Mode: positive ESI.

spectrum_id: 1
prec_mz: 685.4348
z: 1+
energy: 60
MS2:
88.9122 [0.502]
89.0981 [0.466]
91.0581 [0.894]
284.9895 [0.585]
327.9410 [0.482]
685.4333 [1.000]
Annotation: Not annotated. Retention time: 12.9 min.

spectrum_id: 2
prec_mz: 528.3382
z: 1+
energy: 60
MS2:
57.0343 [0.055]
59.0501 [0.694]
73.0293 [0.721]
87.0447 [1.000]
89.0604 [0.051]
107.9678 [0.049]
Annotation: C24H50NO11+; most likely C24H46O11 as [M+NH4]+. No structure assigned. Retention time: 13.0 min.
Peak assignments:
  57.0343 C3H5O+
  59.0501 C3H7O+
  73.0293 C3H5O2+
  87.0447 C4H7O2+
  89.0604 C4H9O2+

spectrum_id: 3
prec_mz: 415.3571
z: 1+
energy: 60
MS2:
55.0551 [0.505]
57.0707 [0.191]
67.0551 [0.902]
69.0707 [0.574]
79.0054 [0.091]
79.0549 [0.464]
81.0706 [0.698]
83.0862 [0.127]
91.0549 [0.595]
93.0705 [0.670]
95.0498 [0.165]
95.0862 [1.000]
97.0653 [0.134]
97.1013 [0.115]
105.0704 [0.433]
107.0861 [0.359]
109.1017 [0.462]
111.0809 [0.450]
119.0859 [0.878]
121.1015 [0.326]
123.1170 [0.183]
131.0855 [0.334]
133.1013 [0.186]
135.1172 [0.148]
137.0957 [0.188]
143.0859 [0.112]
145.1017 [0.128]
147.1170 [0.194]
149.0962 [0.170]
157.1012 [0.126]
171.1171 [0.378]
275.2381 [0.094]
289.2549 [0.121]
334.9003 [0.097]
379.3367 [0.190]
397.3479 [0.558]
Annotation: The ion is C28H47O2+. Retention time: 13.0 min.
Peak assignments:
  55.0551 C4H7+
  57.0707 C4H9+
  67.0551 C5H7+
  69.0707 C5H9+
  79.0549 C6H7+
  81.0706 C6H9+
  83.0862 C6H11+
  91.0549 C7H7+
  93.0705 C7H9+
  95.0498 C6H7O+
  95.0862 C7H11+
  97.0653 C6H9O+
  97.1013 C7H13+
  105.0704 C8H9+
  107.0861 C8H11+
  109.1017 C8H13+
  111.0809 C7H11O+
  119.0859 C9H11+
  121.1015 C9H13+
  123.1170 C9H15+
  131.0855 C10H11+
  133.1013 C10H13+
  135.1172 C10H15+
  143.0859 C11H11+
  145.1017 C11H13+
  147.1170 C11H15+
  149.0962 C10H13O+
  157.1012 C12H13+
  171.1171 C13H15+
  275.2381 C19H31O+
  289.2549 C20H33O+
  379.3367 C28H43+ loss of 2 H2O
  397.3479 C28H45O+ loss of H2O

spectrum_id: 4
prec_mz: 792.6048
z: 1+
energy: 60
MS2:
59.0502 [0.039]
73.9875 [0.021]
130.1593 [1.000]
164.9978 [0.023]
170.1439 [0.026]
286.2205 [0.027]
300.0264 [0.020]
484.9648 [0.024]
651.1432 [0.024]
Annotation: No annotation. Retention time: 13.0 min.

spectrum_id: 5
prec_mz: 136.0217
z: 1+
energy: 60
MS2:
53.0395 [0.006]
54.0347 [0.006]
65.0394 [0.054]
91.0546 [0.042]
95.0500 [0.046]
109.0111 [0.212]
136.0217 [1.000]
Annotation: The ion is C7H6NS+. Retention time: 13.0 min.
Peak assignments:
  65.0394 C5H5+ loss of C2HNS
  109.0111 C6H5S+ loss of HCN
  136.0217 precursor

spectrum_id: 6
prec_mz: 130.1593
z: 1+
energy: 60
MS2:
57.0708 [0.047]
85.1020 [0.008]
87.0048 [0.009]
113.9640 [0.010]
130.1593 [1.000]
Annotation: The ion is C8H20N+. Retention time: 13.0 min.
Peak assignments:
  57.0708 C4H9+ loss of C4H11N
  85.1020 C6H13+ loss of C2H7N
  130.1593 precursor

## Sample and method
Instrument: Thermo Q Exactive Orbitrap
Preparation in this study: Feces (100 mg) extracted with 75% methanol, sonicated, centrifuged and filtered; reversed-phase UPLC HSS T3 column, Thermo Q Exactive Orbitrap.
Sample: run type: pooled QC; chromatography: Reversed phase; ACQUITY UPLC HSS T3 (100 x 2.1mm, 1.8um); material: Feces; duration: 2 weeks
Dataset: Bashaga Mongolian medicine anti-liver based on ' intestinal flora-tryptophan metabolism-liver axis ' Study on the mechanism of fiber action
